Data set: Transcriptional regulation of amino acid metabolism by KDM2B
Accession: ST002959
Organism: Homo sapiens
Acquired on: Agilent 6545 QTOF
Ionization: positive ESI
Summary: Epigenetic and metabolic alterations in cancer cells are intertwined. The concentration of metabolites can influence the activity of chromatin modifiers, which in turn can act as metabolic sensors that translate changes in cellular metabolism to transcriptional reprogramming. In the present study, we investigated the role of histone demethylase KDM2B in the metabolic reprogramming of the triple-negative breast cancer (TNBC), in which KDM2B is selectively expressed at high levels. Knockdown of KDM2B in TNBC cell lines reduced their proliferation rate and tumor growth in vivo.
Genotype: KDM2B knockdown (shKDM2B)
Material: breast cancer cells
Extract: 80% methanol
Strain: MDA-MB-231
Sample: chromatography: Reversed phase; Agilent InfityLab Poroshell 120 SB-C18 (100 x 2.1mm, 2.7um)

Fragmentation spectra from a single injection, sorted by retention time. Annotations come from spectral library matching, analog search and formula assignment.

{"spectrum": 1, "energy": 30, "charge_state": "1+", "precursor_mz": 102.0915, "retention_time_s": 445, "peakList": [[55.0552, 6.25, "C4H7+ (CH5NO lost)"], [56.0502, 4.54, "C3H6N+ (C2H6O lost)"], [57.0710, 8.19, "C4H9+ (CH3NO lost)"], [58.0660, 38.93, "C3H8N+ (C2H4O lost)"], [60.0452, 6.22, "C2H6NO+ (C3H6 lost)"], [71.0499, 3.72], [72.0818, 15.11, "C4H10N+ (CH2O lost)"], [74.0971, 100.00, "C4H12N+ (CO lost)"], [85.0289, 7.23]]}
Call: Ion formula C5H12NO+; adduct and structure open. (p = 1.00)

{"spectrum": 2, "energy": 30, "charge_state": "1+", "precursor_mz": 95.0858, "retention_time_s": 446, "peakList": [[51.0701, 6.82], [53.0394, 8.04, "C4H5+ (C3H6 lost)"], [55.0552, 15.14, "C4H7+ (C3H4 lost)"], [67.0552, 71.15, "C5H7+ (C2H4 lost)"], [68.0558, 6.47], [93.0708, 10.63], [95.0862, 100.00, "C7H11+ precursor"]]}
Call: Ion formula C7H11+; adduct and structure open. (p = 1.00)

{"spectrum": 3, "energy": 30, "charge_state": "1+", "precursor_mz": 283.2622, "retention_time_s": 447, "peakList": [[57.0710, 100.00, "C4H9+"], [69.0707, 67.87, "C5H9+"], [71.0863, 81.49, "C5H11+"], [81.0707, 75.29, "C6H9+"], [83.0862, 91.75, "C6H11+"], [89.0605, 75.05], [95.0863, 73.19, "C7H11+"], [97.1018, 62.21, "C7H13+"], [109.1015, 52.29, "C8H13+"], [121.1011, 69.73, "C9H13+"], [177.0552, 75.00], [236.8787, 60.55], [254.8844, 59.57], [283.2636, 69.53, "C18H35O2+ precursor"]]}
Call: Ion formula C18H35O2+; adduct and structure open. Likely class: Fatty Acyls. (p = 1.00)

{"spectrum": 4, "energy": 30, "charge_state": "1+", "precursor_mz": 388.2530, "retention_time_s": 449, "peakList": [[58.0655, 3.61], [89.0606, 100.00, "C4H9O2+"], [93.0367, 5.80], [95.0169, 5.93], [117.0738, 6.13], [119.0521, 3.49], [129.0538, 4.82], [133.0866, 51.17, "C6H13O3+"], [135.0849, 4.66], [177.1130, 13.22, "C8H17O4+"], [281.2666, 5.90], [299.2768, 9.22], [300.2810, 4.69], [371.2262, 3.72]]}
Call: Ion formula C16H38NO9+; adduct and structure open. This ion alone may not settle the call. (p = 0.91)

{"spectrum": 5, "energy": 30, "charge_state": "1+", "precursor_mz": 109.1013, "retention_time_s": 452, "peakList": [[67.0552, 96.80, "C5H7+ (C3H6 lost)"], [79.0550, 28.66, "C6H7+ (C2H6 lost)"], [81.0707, 61.71, "C6H9+ (C2H4 lost)"], [82.0657, 23.89], [109.1013, 100.00, "C8H13+ precursor"]]}
Call: Ion formula C8H13+; adduct and structure open. (p = 1.00)

{"spectrum": 6, "energy": 30, "charge_state": "1+", "precursor_mz": 274.1641, "retention_time_s": 454, "peakList": [[58.0660, 26.73], [88.0763, 26.42], [101.0603, 54.20, "C5H9O2+"], [109.0647, 35.42, "C7H9O+"], [111.0444, 58.59, "C6H7O2+"], [112.0478, 20.54], [113.0603, 68.31, "C6H9O2+"], [167.0721, 20.06], [169.0871, 37.43, "C9H13O3+"], [183.1027, 20.42, "C10H15O3+ (C3H9NO2 lost)"], [193.1216, 95.56], [211.1339, 51.90, "C12H19O3+ (CH5NO2 lost)"], [221.1174, 63.09, "C13H17O3+ (2 H2O + NH3 lost)"], [239.1288, 100.00, "C13H19O4+ (H2O + NH3 lost)"]]}
Call: Ion formula C13H24NO5+; adduct and structure open. (p = 1.00)

{"spectrum": 7, "energy": 30, "charge_state": "1+", "precursor_mz": 102.0915, "retention_time_s": 456, "peakList": [[55.0552, 3.91], [57.0710, 9.29, "C4H9+ (CH3NO lost)"], [58.0660, 44.90, "C3H8N+ (C2H4O lost)"], [60.0452, 6.40, "C2H6NO+ (C3H6 lost)"], [72.0818, 13.92, "C4H10N+ (CH2O lost)"], [74.0972, 100.00, "C4H12N+ (CO lost)"], [85.0289, 6.58]]}
Call: Ion formula C5H12NO+; adduct and structure open. (p = 1.00)

{"spectrum": 8, "energy": 30, "charge_state": "1+", "precursor_mz": 95.0858, "retention_time_s": 458, "peakList": [[53.0394, 7.52, "C4H5+ (C3H6 lost)"], [55.0552, 20.69, "C4H7+ (C3H4 lost)"], [56.9480, 7.11], [65.0395, 10.90, "C5H5+ (C2H6 lost)"], [67.0550, 64.18, "C5H7+ (C2H4 lost)"], [68.0504, 8.61], [95.0862, 100.00, "C7H11+ precursor"]]}
Call: Ion formula C7H11+; adduct and structure open. (p = 1.00)

{"spectrum": 9, "energy": 30, "charge_state": "1+", "precursor_mz": 283.2623, "retention_time_s": 459, "peakList": [[57.0709, 73.44, "C4H9+"], [69.0707, 82.23, "C5H9+"], [71.0863, 98.78, "C5H11+"], [81.0707, 61.67, "C6H9+"], [83.0862, 64.99, "C6H11+"], [85.1018, 45.12, "C6H13+"], [89.0605, 100.00], [95.0863, 95.56, "C7H11+"], [97.1018, 66.16, "C7H13+"], [109.1015, 53.17, "C8H13+"], [135.1176, 41.77, "C10H15+"], [149.1320, 36.96, "C11H17+"], [177.0552, 80.03], [283.2636, 79.30, "C18H35O2+ precursor"]]}
Call: Ion formula C18H35O2+; adduct and structure open. Likely class: Fatty Acyls. (p = 1.00)

{"spectrum": 10, "energy": 30, "charge_state": "1+", "precursor_mz": 109.1012, "retention_time_s": 463, "peakList": [[67.0552, 100.00, "C5H7+ (C3H6 lost)"], [79.0550, 16.09, "C6H7+ (C2H6 lost)"], [81.0707, 61.75, "C6H9+ (C2H4 lost)"], [109.1013, 93.00, "C8H13+ precursor"]]}
Call: Ion formula C8H13+; adduct and structure open. (p = 1.00)

{"spectrum": 11, "energy": 30, "charge_state": "1+", "precursor_mz": 199.1800, "retention_time_s": 464, "peakList": [[58.0660, 19.82, "C3H8N+"], [69.0708, 43.14, "C5H9+"], [74.0972, 100.00, "C4H12N+"], [81.0707, 11.09, "C6H9+"], [100.0759, 27.88, "C5H10NO+ (C6H13N lost)"], [106.9641, 31.98], [111.1177, 40.62, "C8H15+ (C3H8N2O lost)"], [121.1011, 13.49, "C9H13+ (C2H10N2O lost)"], [134.9584, 13.11], [139.0753, 14.42], [152.9698, 18.38], [181.0867, 12.34], [182.1897, 11.14], [199.1815, 57.52, "C11H23N2O+ precursor"]]}
Call: C11H23N2O+; most likely C11H22N2O as [M+H]+. No structure assigned. (p = 0.91).
Ranked candidates for C11H22N2O [M+H]+: 0.16 3-cyclohexyl-1,1-diethylurea, CCN(CC)C(=O)NC1CCCCC1; 0.84 something else

{"spectrum": 12, "energy": 30, "charge_state": "1+", "precursor_mz": 274.1640, "retention_time_s": 465, "peakList": [[101.0601, 31.84, "C5H9O2+"], [109.0658, 16.71, "C7H9O+"], [111.0809, 50.68, "C7H11O+"], [113.0602, 71.48, "C6H9O2+"], [129.1025, 13.53], [169.1226, 12.94, "C10H17O2+"], [175.1117, 12.48, "C12H15O+ (CH9NO4 lost)"], [183.1027, 13.22, "C10H15O3+ (C3H9NO2 lost)"], [193.1212, 77.05], [203.1067, 13.71, "C13H15O2+ (H9NO3 lost)"], [211.1340, 61.23, "C12H19O3+ (CH5NO2 lost)"], [221.1172, 68.16, "C13H17O3+ (2 H2O + NH3 lost)"], [239.1280, 100.00, "C13H19O4+ (H2O + NH3 lost)"], [257.1384, 20.23, "C13H21O5+ (NH3 lost)"]]}
Call: C13H24NO5+; most likely C13H20O5 as [M+NH4]+. No structure assigned. (p = 0.96).
Ranked candidates for C13H20O5 [M+NH4]+: 0.37 CC1CC(C)(C2OC(=O)C(C)C(O)C2C)OC1=O; 0.08 CC(=O)C1(C)CC2(O)CC(C)(C(C)=O)OC2(C)O1; 0.55 something else

{"spectrum": 13, "energy": 30, "charge_state": "1+", "precursor_mz": 95.0858, "retention_time_s": 469, "peakList": [[53.0394, 12.36, "C4H5+ (C3H6 lost)"], [55.0552, 19.49, "C4H7+ (C3H4 lost)"], [67.0552, 60.83, "C5H7+ (C2H4 lost)"], [68.0499, 8.81], [93.0708, 14.32], [95.0863, 100.00, "C7H11+ precursor"]]}
Call: Ion formula C7H11+; adduct and structure open. (p = 1.00)

{"spectrum": 14, "energy": 30, "charge_state": "1+", "precursor_mz": 419.3148, "retention_time_s": 470, "peakList": [[57.0709, 40.99, "C4H9+"], [71.0864, 100.00, "C5H11+"], [85.1018, 46.36, "C6H13+"], [86.1054, 2.07], [149.0232, 81.05, "C8H5O3+"], [167.0352, 2.70]]}
Call: The ion is best explained as C26H43O4+.

{"spectrum": 15, "energy": 30, "charge_state": "1+", "precursor_mz": 283.2621, "retention_time_s": 470, "peakList": [[57.0706, 96.83, "C4H9+"], [58.0660, 34.55], [69.0707, 50.59, "C5H9+"], [71.0863, 42.21, "C5H11+"], [81.0707, 52.49, "C6H9+"], [83.0862, 67.48, "C6H11+"], [85.1018, 29.98, "C6H13+"], [89.0605, 62.11], [95.0864, 100.00, "C7H11+"], [97.1018, 62.45, "C7H13+"], [107.0860, 32.06, "C8H11+"], [109.1015, 53.96, "C8H13+"], [121.1011, 51.32, "C9H13+"], [135.1161, 48.36]]}
Call: Ion formula C18H35O2+; adduct and structure open. Likely class: Fatty Acyls. (p = 1.00)

{"spectrum": 16, "energy": 30, "charge_state": "1+", "precursor_mz": 199.1799, "retention_time_s": 475, "peakList": [[58.0660, 19.47, "C3H8N+"], [69.0707, 48.61, "C5H9+"], [74.0971, 100.00, "C4H12N+"], [95.0864, 16.15, "C7H11+"], [100.0760, 34.89, "C5H10NO+ (C6H13N lost)"], [106.9641, 26.76], [107.0860, 13.60, "C8H11+ (C3H12N2O lost)"], [111.1177, 36.65, "C8H15+ (C3H8N2O lost)"], [121.1011, 12.71, "C9H13+ (C2H10N2O lost)"], [139.0753, 14.88], [140.1441, 11.04, "C9H18N+ (C2H5NO lost)"], [152.9696, 18.44], [182.1893, 13.24], [199.1812, 68.51, "C11H23N2O+ precursor"]]}
Call: C11H23N2O+; most likely C11H22N2O as [M+H]+. No structure assigned. Likely class: Organic carbonic acids and derivatives. (p = 0.91).
Ranked candidates for C11H22N2O [M+H]+: 0.16 3-cyclohexyl-1,1-diethylurea, CCN(CC)C(=O)NC1CCCCC1; 0.84 something else

{"spectrum": 17, "energy": 30, "charge_state": "1+", "precursor_mz": 109.1013, "retention_time_s": 477, "peakList": [[67.0552, 77.87, "C5H7+ (C3H6 lost)"], [70.0902, 57.16], [79.0550, 24.71, "C6H7+ (C2H6 lost)"], [80.0503, 12.33], [81.0709, 62.70, "C6H9+ (C2H4 lost)"], [82.0657, 12.62], [90.0751, 12.08], [109.1014, 100.00, "C8H13+ precursor"]]}
Call: Ion formula C8H13+; adduct and structure open. May be an in-source fragment. (p = 1.00)

{"spectrum": 18, "energy": 30, "charge_state": "1+", "precursor_mz": 102.0915, "retention_time_s": 479, "peakList": [[56.0502, 3.56], [57.0709, 10.76, "C4H9+ (CH3NO lost)"], [58.0660, 44.37, "C3H8N+ (C2H4O lost)"], [60.0452, 6.24, "C2H6NO+ (C3H6 lost)"], [71.0499, 6.80, "C4H7O+ (CH5N lost)"], [72.0817, 14.57, "C4H10N+ (CH2O lost)"], [74.0971, 100.00, "C4H12N+ (CO lost)"]]}
Call: Ion formula C5H12NO+; adduct and structure open. (p = 1.00)

{"spectrum": 19, "energy": 30, "charge_state": "1+", "precursor_mz": 283.2623, "retention_time_s": 482, "peakList": [[57.0709, 95.17, "C4H9+"], [58.0660, 50.63], [69.0707, 73.29, "C5H9+"], [71.0863, 92.82, "C5H11+"], [81.0707, 95.75, "C6H9+"], [83.0862, 84.38, "C6H11+"], [85.1018, 76.95, "C6H13+"], [89.0605, 64.45], [95.0863, 100.00, "C7H11+"], [97.1018, 72.17, "C7H13+"], [109.1015, 58.94, "C8H13+"], [121.1011, 42.16, "C9H13+"], [228.8751, 54.54], [254.8844, 45.21]]}
Call: Ion formula C18H35O2+; adduct and structure open. Likely class: Fatty Acyls. (p = 1.00)

{"spectrum": 20, "energy": 30, "charge_state": "1+", "precursor_mz": 199.1799, "retention_time_s": 486, "peakList": [[58.0660, 18.25, "C3H8N+"], [69.0708, 46.14, "C5H9+"], [72.0452, 14.27, "C3H6NO+"], [74.0971, 100.00, "C4H12N+"], [83.0862, 13.31, "C6H11+"], [100.0760, 32.98, "C5H10NO+ (C6H13N lost)"], [106.9640, 28.44], [111.1176, 38.04, "C8H15+ (C3H8N2O lost)"], [121.1011, 12.08, "C9H13+ (C2H10N2O lost)"], [123.0804, 10.47], [139.0755, 16.87], [152.9702, 23.97], [182.1547, 10.61, "C11H20NO+ (NH3 lost)"], [199.1807, 71.09, "C11H23N2O+ precursor"]]}
Call: C11H23N2O+; most likely C11H22N2O as [M+H]+. No structure assigned. Likely class: Organic carbonic acids and derivatives. (p = 0.91).
Ranked candidates for C11H22N2O [M+H]+: 0.16 3-cyclohexyl-1,1-diethylurea, CCN(CC)C(=O)NC1CCCCC1; 0.84 something else

{"spectrum": 21, "energy": 30, "charge_state": "1+", "precursor_mz": 274.1641, "retention_time_s": 487, "peakList": [[101.0602, 44.97, "C5H9O2+"], [109.0647, 22.51, "C7H9O+"], [111.0811, 33.40, "C7H11O+"], [113.0600, 84.52, "C6H9O2+"], [169.1226, 30.18, "C10H17O2+"], [175.1117, 14.32, "C12H15O+ (CH9NO4 lost)"], [181.0867, 11.57, "C10H13O3+ (C3H11NO2 lost)"], [183.1380, 15.75, "C11H19O2+ (C2H5NO3 lost)"], [193.1212, 78.91], [203.1067, 19.43, "C13H15O2+ (H9NO3 lost)"], [211.1330, 54.69, "C12H19O3+ (CH5NO2 lost)"], [221.1177, 73.44, "C13H17O3+ (2 H2O + NH3 lost)"], [239.1283, 100.00, "C13H19O4+ (H2O + NH3 lost)"], [257.1377, 22.73]]}
Call: C13H24NO5+; most likely C13H20O5 as [M+NH4]+. No structure assigned. (p = 0.96).
Ranked candidates for C13H20O5 [M+NH4]+: 0.37 CC1CC(C)(C2OC(=O)C(C)C(O)C2C)OC1=O; 0.08 CC(=O)C1(C)CC2(O)CC(C)(C(C)=O)OC2(C)O1; 0.55 something else

{"spectrum": 22, "energy": 30, "charge_state": "1+", "precursor_mz": 95.0858, "retention_time_s": 493, "peakList": [[53.0394, 19.27, "C4H5+ (C3H6 lost)"], [55.0552, 18.80, "C4H7+ (C3H4 lost)"], [67.0552, 62.82, "C5H7+ (C2H4 lost)"], [68.0499, 10.89], [95.0862, 100.00, "C7H11+ precursor"]]}
Call: Ion formula C7H11+; adduct and structure open. (p = 0.99)

{"spectrum": 23, "energy": 30, "charge_state": "1+", "precursor_mz": 199.1799, "retention_time_s": 496, "peakList": [[58.0660, 11.87, "C3H8N+"], [69.0707, 39.18, "C5H9+"], [74.0971, 100.00, "C4H12N+"], [81.0707, 11.41, "C6H9+"], [83.0862, 10.76, "C6H11+"], [100.0760, 27.17, "C5H10NO+ (C6H13N lost)"], [106.9639, 25.24], [107.0858, 12.82, "C8H11+ (C3H12N2O lost)"], [111.1175, 28.98, "C8H15+ (C3H8N2O lost)"], [139.0754, 19.03], [152.9697, 19.17], [163.1485, 11.03], [182.1897, 10.38], [199.1812, 53.56, "C11H23N2O+ precursor"]]}
Call: C11H23N2O+; most likely C11H22N2O as [M+H]+. No structure assigned. Likely class: Organic carbonic acids and derivatives. (p = 0.92).
Ranked candidates for C11H22N2O [M+H]+: 0.16 3-cyclohexyl-1,1-diethylurea, CCN(CC)C(=O)NC1CCCCC1; 0.84 something else

{"spectrum": 24, "energy": 30, "charge_state": "1+", "precursor_mz": 419.3149, "retention_time_s": 502, "peakList": [[57.0710, 45.95, "C4H9+"], [71.0864, 100.00, "C5H11+"], [72.0899, 2.21], [85.1018, 51.12, "C6H13+"], [149.0232, 73.34, "C8H5O3+"], [150.0273, 3.14], [167.0332, 3.90]]}
Call: Level 4: C26H43O4+.

{"spectrum": 25, "energy": 30, "charge_state": "1+", "precursor_mz": 102.0916, "retention_time_s": 503, "peakList": [[55.0552, 3.49], [57.0709, 6.21, "C4H9+ (CH3NO lost)"], [58.0660, 36.30, "C3H8N+ (C2H4O lost)"], [60.0452, 6.96, "C2H6NO+ (C3H6 lost)"], [71.0500, 6.70, "C4H7O+ (CH5N lost)"], [72.0818, 13.63, "C4H10N+ (CH2O lost)"], [74.0971, 100.00, "C4H12N+ (CO lost)"], [85.0289, 3.80]]}
Call: Ion formula C5H12NO+; adduct and structure open. (p = 1.00)

{"spectrum": 26, "energy": 30, "charge_state": "1+", "precursor_mz": 246.1695, "retention_time_s": 505, "peakList": [[57.0709, 49.07, "C4H9+"], [58.0660, 63.03, "C3H8N+"], [69.0707, 37.91, "C5H9+"], [95.0863, 38.31, "C7H11+"], [109.0647, 43.86, "C7H9O+"], [113.0592, 38.14, "C6H9O2+"], [121.1024, 52.43, "C9H13+"], [123.0804, 61.25, "C8H11O+"], [169.0871, 100.00, "C9H13O3+ (C3H11NO lost)"], [183.9114, 50.09], [193.1239, 43.51, "C12H17O2+ (2 H2O + NH3 lost)"], [211.1310, 39.05], [217.9553, 38.77], [226.8945, 42.62]]}
Call: Ion formula C12H24NO4+; adduct and structure open. (p = 0.95)

{"spectrum": 27, "energy": 30, "charge_state": "1+", "precursor_mz": 199.1799, "retention_time_s": 508, "peakList": [[58.0660, 13.37, "C3H8N+"], [69.0707, 46.46, "C5H9+"], [72.0452, 11.74, "C3H6NO+"], [74.0971, 100.00, "C4H12N+"], [81.0707, 13.81, "C6H9+"], [83.0862, 13.04, "C6H11+"], [100.0758, 41.75, "C5H10NO+ (C6H13N lost)"], [106.9640, 26.29], [111.1177, 36.43, "C8H15+ (C3H8N2O lost)"], [121.1011, 11.88, "C9H13+ (C2H10N2O lost)"], [134.9584, 12.57], [139.0756, 12.51], [152.9702, 22.75], [199.1806, 80.62, "C11H23N2O+ precursor"]]}
Call: C11H23N2O+; most likely C11H22N2O as [M+H]+. No structure assigned. Likely class: Organic carbonic acids and derivatives. (p = 0.92).
Ranked candidates for C11H22N2O [M+H]+: 0.16 3-cyclohexyl-1,1-diethylurea, CCN(CC)C(=O)NC1CCCCC1; 0.84 something else

{"spectrum": 28, "energy": 30, "charge_state": "1+", "precursor_mz": 360.2373, "retention_time_s": 509, "peakList": [[57.0705, 50.68, "C4H9+"], [86.0971, 92.87, "C5H12N+"], [88.0763, 61.82, "C4H10NO+"], [169.0871, 100.00, "C9H13O3+"], [185.0808, 41.80, "C9H13O4+"], [199.1703, 37.33, "C12H23O2+"]]}
Call: Ion formula probably C18H34NO6+. (p = 0.74)

{"spectrum": 29, "energy": 30, "charge_state": "1+", "precursor_mz": 283.2622, "retention_time_s": 512, "peakList": [[57.0709, 93.36, "C4H9+"], [67.0552, 51.56, "C5H7+"], [69.0707, 60.21, "C5H9+"], [81.0707, 60.79, "C6H9+"], [83.0862, 72.56, "C6H11+"], [85.1018, 46.36, "C6H13+"], [89.0605, 43.48], [95.0863, 100.00, "C7H11+"], [97.1018, 51.03, "C7H13+"], [109.1025, 45.31, "C8H13+"], [135.1176, 41.09, "C10H15+"], [236.8787, 39.58], [247.2414, 43.29], [283.2636, 65.04, "C18H35O2+ precursor"]]}
Call: Ion formula C18H35O2+; adduct and structure open. Likely class: Fatty Acyls. (p = 1.00)

{"spectrum": 30, "energy": 30, "charge_state": "1+", "precursor_mz": 393.1723, "retention_time_s": 515, "peakList": [[58.0660, 2.74, "C3H8N+"], [69.9124, 3.44], [84.0818, 3.93, "C5H10N+"], [98.0972, 3.00, "C6H12N+"], [237.0827, 5.94], [251.0869, 4.29, "C17H12FO+"], [292.1252, 45.95, "C18H15FN3+"], [293.1274, 4.57], [306.1402, 3.09, "C19H17FN3+ (H6FNO3 lost)"], [329.1778, 2.97, "C18H22FN4O+ (CHFO2 lost)"], [349.1809, 100.00], [350.1855, 13.22], [375.1642, 10.49, "C19H21F2N4O2+ (H2O lost)"], [393.1768, 66.31, "C19H23F2N4O3+ precursor"]]}
Call: Sparfloxacin, C19H22F2N4O3, [M+H]+, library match (level 2). SMILES CC1CN(c2c(F)c(N)c3c(=O)c(C(=O)O)cn(C4CC4)c3c2F)CC(C)N1. Belongs to Organoheterocyclic compounds > Quinolines and derivatives.

{"spectrum": 31, "energy": 30, "charge_state": "1+", "precursor_mz": 95.0858, "retention_time_s": 515, "peakList": [[53.0394, 8.20, "C4H5+ (C3H6 lost)"], [55.0552, 17.35, "C4H7+ (C3H4 lost)"], [67.0551, 63.74, "C5H7+ (C2H4 lost)"], [93.0708, 9.90], [95.0862, 100.00, "C7H11+ precursor"]]}
Call: Ion formula C7H11+; adduct and structure open. (p = 1.00)

{"spectrum": 32, "energy": 30, "charge_state": "1+", "precursor_mz": 232.1538, "retention_time_s": 518, "peakList": [[57.0709, 16.84, "C4H9+"], [58.0660, 32.03], [59.0498, 17.87, "C3H7O+"], [95.0854, 26.86, "C7H11+"], [97.0656, 100.00, "C6H9O+"], [99.0448, 63.48, "C5H7O2+"], [101.0603, 18.33, "C5H9O2+"], [115.0753, 15.32, "C6H11O2+"], [123.0804, 22.87, "C8H11O+"], [158.0268, 19.09], [174.1275, 75.44], [177.1290, 33.22], [189.1376, 71.11], [214.1810, 21.77]]}
Call: Ion formula C11H22NO4+; adduct and structure open. (p = 0.97)

{"spectrum": 33, "energy": 30, "charge_state": "1+", "precursor_mz": 199.1800, "retention_time_s": 519, "peakList": [[69.0707, 35.25, "C5H9+"], [72.0453, 14.12, "C3H6NO+"], [74.0971, 100.00, "C4H12N+"], [83.0863, 12.87, "C6H11+"], [100.0759, 33.69, "C5H10NO+ (C6H13N lost)"], [106.9641, 20.84], [107.0860, 10.00, "C8H11+ (C3H12N2O lost)"], [111.1176, 28.78, "C8H15+ (C3H8N2O lost)"], [121.1010, 13.34, "C9H13+ (C2H10N2O lost)"], [123.0800, 10.99], [152.9693, 10.88], [153.0922, 8.61], [182.1547, 10.28, "C11H20NO+ (NH3 lost)"], [199.1806, 61.23, "C11H23N2O+ precursor"]]}
Call: C11H23N2O+; most likely C11H22N2O as [M+H]+. No structure assigned. Likely class: Organic carbonic acids and derivatives. (p = 0.93).
Ranked candidates for C11H22N2O [M+H]+: 0.16 3-cyclohexyl-1,1-diethylurea, CCN(CC)C(=O)NC1CCCCC1; 0.84 something else
